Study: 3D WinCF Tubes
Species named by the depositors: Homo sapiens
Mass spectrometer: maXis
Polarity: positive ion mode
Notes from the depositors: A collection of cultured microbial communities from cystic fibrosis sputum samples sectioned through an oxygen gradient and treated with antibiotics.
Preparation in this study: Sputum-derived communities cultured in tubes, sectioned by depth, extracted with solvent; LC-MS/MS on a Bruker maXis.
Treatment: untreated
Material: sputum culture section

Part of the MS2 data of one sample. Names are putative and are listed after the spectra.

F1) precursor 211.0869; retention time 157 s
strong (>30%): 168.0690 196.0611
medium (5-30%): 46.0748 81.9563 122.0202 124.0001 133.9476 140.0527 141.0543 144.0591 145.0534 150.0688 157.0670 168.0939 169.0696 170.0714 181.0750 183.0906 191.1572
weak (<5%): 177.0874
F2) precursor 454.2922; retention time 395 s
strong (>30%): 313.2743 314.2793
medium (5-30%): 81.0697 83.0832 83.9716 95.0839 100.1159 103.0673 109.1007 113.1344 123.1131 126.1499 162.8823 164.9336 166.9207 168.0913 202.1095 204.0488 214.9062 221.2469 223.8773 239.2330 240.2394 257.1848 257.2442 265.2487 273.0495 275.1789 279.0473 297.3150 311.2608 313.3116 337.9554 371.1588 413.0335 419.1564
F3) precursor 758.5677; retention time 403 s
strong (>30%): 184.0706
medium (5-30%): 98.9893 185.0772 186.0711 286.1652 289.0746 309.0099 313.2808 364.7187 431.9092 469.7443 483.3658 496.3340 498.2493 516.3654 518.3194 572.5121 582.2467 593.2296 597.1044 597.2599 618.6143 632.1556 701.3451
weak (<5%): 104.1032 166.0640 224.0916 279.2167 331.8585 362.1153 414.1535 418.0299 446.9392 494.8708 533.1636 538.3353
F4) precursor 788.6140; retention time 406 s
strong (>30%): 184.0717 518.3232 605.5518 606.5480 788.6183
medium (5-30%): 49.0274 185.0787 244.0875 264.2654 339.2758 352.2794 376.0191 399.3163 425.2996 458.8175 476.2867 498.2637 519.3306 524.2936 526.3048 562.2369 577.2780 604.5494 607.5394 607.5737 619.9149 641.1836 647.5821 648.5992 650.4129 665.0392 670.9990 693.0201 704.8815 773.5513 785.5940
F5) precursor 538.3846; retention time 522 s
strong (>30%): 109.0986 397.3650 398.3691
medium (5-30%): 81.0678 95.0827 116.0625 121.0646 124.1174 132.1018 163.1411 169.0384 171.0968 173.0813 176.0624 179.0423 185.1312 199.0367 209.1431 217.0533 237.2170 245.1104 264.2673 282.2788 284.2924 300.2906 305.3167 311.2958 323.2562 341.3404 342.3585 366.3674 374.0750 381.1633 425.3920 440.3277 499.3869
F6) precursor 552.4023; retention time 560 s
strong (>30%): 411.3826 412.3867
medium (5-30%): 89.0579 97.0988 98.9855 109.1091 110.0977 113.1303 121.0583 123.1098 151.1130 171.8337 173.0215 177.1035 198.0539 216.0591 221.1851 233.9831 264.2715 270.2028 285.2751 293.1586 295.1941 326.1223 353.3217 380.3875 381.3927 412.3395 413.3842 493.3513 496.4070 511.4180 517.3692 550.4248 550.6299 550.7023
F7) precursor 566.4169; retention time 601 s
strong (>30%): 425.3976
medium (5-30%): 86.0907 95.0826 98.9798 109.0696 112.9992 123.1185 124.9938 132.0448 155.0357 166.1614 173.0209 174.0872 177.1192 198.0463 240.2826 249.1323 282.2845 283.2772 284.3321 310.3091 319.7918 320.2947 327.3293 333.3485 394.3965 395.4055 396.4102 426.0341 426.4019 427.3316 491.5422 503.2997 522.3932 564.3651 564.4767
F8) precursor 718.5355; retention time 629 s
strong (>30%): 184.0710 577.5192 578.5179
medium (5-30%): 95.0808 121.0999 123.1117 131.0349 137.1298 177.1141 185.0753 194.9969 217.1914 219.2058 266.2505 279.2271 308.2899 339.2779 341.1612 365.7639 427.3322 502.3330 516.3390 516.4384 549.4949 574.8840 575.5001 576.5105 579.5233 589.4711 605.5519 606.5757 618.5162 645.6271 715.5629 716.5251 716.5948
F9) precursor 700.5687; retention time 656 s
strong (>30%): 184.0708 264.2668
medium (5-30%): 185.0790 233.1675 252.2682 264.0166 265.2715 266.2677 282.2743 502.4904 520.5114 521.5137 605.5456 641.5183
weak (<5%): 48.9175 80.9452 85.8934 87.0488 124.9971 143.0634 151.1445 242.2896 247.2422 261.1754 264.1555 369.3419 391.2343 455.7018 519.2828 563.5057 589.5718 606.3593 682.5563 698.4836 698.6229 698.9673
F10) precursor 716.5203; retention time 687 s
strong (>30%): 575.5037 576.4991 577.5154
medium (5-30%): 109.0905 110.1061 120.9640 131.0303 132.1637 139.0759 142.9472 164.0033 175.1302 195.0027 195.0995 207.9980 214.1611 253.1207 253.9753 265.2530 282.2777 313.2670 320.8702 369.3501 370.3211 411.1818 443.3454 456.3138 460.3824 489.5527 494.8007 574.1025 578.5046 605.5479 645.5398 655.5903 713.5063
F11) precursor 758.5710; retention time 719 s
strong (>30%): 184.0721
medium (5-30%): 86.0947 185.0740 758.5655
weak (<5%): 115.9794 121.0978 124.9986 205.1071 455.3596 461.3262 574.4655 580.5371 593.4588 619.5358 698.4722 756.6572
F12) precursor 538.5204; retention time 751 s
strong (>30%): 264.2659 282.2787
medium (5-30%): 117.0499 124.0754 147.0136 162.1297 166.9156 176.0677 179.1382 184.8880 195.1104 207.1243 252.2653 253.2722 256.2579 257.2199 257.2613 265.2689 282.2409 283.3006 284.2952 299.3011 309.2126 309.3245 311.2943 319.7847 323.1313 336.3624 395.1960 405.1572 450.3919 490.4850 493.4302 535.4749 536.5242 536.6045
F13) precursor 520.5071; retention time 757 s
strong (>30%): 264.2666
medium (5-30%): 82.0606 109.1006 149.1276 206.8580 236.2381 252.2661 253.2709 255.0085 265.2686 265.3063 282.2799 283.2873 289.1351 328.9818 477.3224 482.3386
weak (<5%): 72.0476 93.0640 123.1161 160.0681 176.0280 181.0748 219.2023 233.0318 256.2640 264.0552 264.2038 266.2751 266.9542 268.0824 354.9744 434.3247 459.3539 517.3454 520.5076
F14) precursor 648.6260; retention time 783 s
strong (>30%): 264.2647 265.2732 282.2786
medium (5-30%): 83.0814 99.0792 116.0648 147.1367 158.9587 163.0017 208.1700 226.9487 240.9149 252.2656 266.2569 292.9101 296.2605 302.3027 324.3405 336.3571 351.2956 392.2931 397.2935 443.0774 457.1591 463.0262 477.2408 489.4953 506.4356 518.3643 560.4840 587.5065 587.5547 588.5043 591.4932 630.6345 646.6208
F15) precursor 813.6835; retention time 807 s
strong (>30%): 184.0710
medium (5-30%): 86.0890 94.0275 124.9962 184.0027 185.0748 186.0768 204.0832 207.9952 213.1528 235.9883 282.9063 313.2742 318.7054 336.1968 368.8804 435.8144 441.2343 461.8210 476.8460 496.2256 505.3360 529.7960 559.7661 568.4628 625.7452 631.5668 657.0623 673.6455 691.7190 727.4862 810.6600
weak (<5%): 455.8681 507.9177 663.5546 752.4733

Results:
F1 (211.0869): C13H11N2O+; most likely C13H10N2O as [M+H]+. No structure assigned.
Fragment ions: 181.0750 = C12H9N2+ (CH2O lost); 183.0906 = C12H11N2+ (CO lost)
Candidates for C13H10N2O [M+H]+, with the chance of each: 2-Methoxyphenazine, COc1ccc2nc3ccccc3nc2c1 (14%); Pyocyanin, C[n+]1c2ccccc2nc2c([O-])cccc21 (11%); other (75%)
F2 (454.2922): LPE 16:0, C21H44NO7P, [M+H]+; lysophosphatidylethanolamine by its class-specific fragments.
Fragment ions: 81.0697 = C6H9+; 95.0839 = C7H11+; 109.1007 = C8H13+; 297.3150 = C20H41O+; 313.2743 = C19H37O3+; 313.3116 = C20H41O2+
F3 (758.5677): Level 3: PC 34:2 | C42H80NO8P | [M+H]+.
Fragment ions: 166.0640 = C12H8N+; 224.0916 = C11H14NO4+; 279.2167 = C14H31O5+; 286.1652 = C14H24NO5+; 496.3340 = C24H51NO7P+; 516.3654 = C24H55NO8P+; 518.3194 = C26H49NO7P+; 618.6143 = C41H80NO2+
F4 (788.6140): Level 3: PC 36:1 | C44H86NO8P | [M+H]+.
Fragment ions: 49.0274 = CH5O2+; 185.0787 = C9H13O4+; 264.2654 = C18H34N+; 425.2996 = C21H46O6P+; 518.3232 = C26H49NO7P+; 605.5518 = C39H73O4+; 648.5992 = C38H83NO4P+; 788.6183 = precursor
F5 (538.3846): Tentative composition C27H57NO7P+.
Fragment ions: 121.0646 = C8H9O+; 132.1018 = C6H14NO2+; 173.0813 = C8H13O4+; 185.1312 = C14H17+; 264.2673 = C18H34N+; 282.2788 = C18H36NO+; 284.2924 = C18H38NO+; 300.2906 = C18H38NO2+; 305.3167 = C22H41+; 311.2958 = C20H39O2+; 341.3404 = C22H45O2+; 397.3650 = C25H49O3+; 440.3277 = C25H47NO3P+ (C2H10O4 lost)
F6 (552.4023): lysophosphatidylethanolamine; LPE 23:0; C28H58NO7P; [M+H]+.
Fragment ions: 353.3217 = C26H41+; 380.3875 = C25H50NO+; 411.3826 = C26H51O3+; 412.3395 = C24H46NO4+; 496.4070 = C26H59NO5P+ (C2O2 lost)
F7 (566.4169): Fragments are those of a lysophosphatidylethanolamine. Mass fits LPE 24:0, C29H60NO7P, as [M+H]+. Branching and the place of the chain on the backbone are not determined.
Fragment ions: 112.9992 = CH6O4P+; 132.0448 = C8H6NO+; 173.0209 = C3H10O6P+; 284.3321 = C19H42N+; 310.3091 = C20H40NO+; 333.3485 = C24H45+; 425.3976 = C27H53O3+; 522.3932 = C27H57NO6P+ (C2H4O lost)
F8 (718.5355): The ion is C39H77NO8P+.
Fragment ions: 121.0999 = C9H13+; 427.3322 = C25H48O3P+; 516.3390 = C27H51NO6P+; 549.4949 = C32H70O4P+; 575.5001 = C37H67O4+; 576.5105 = C33H71NO4P+; 577.5192 = C37H69O4+; 589.4711 = C37H66O3P+; 618.5162 = C35H73NO5P+
F9 (700.5687): Fragments are those of a hexosylceramide. Mass fits HexCer 18:1;O2/16:0, C40H77NO8, as [M+H]+.
Fragment ions: 185.0790 = C9H13O4+; 247.2422 = C18H31+; 252.2682 = C17H34N+; 264.2668 = C18H34N+; 520.5114 = C34H66NO2+; 605.5456 = C39H73O4+ (CH5NO4 lost); 682.5563 = C40H76NO7+ (H2O lost)
F10 (716.5203): The ion is C39H75NO8P+.
Fragment ions: 139.0759 = C8H11O2+; 195.0995 = C11H15O3+; 207.9980 = C5H7NO6P+; 265.2530 = C18H33O+; 282.2777 = C18H36NO+; 369.3501 = C27H45+; 575.5037 = C37H67O4+; 576.4991 = C36H66NO4+; 577.5154 = C37H69O4+
F11 (758.5710): [M+H]+ of PC 34:2, C42H80NO8P (rule-based lipid annotation). Only the total of carbons and double bonds is known.
Fragment ions: 86.0947 = C5H12N+; 758.5655 = precursor
F12 (538.5204): Head-group and chain ions give ceramide: Cer 18:1;O2/16:0, C34H67NO3, [M+H]+. Double-bond positions are not determined.
Fragment ions: 124.0754 = C7H10NO+; 264.2659 = C18H34N+; 282.2409 = C17H32NO2+; 282.2787 = C18H36NO+; 283.3006 = C19H39O+; 284.2952 = C18H38NO+; 311.2943 = C20H39O2+; 336.3624 = C23H46N+
F13 (520.5071): ceramide; Cer 18:1;O2/16:0; C34H67NO3; [M+H-H2O]+. Double-bond positions are not determined.
Fragment ions: 109.1006 = C8H13+; 123.1161 = C9H15+; 236.2381 = C16H30N+; 252.2661 = C17H34N+; 256.2640 = C16H34NO+; 264.2666 = C18H34N+; 282.2799 = C18H36NO+; 520.5076 = precursor
F14 (648.6260): Fragments are those of a ceramide. Mass fits Cer 18:1;O2/24:1, C42H81NO3, as [M+H]+.
Fragment ions: 99.0792 = C6H11O+; 147.1367 = C8H19O2+; 208.1700 = C13H22NO+; 252.2656 = C17H34N+; 282.2786 = C18H36NO+; 302.3027 = C18H40NO2+
F15 (813.6835): SM 42:2;O2, C47H93N2O6P, [M+H]+; sphingomyelin by its class-specific fragments. Sum composition; the individual chains are not resolved.
Fragment ions: 94.0275 = C5H4NO+; 505.3360 = C25H50N2O6P+
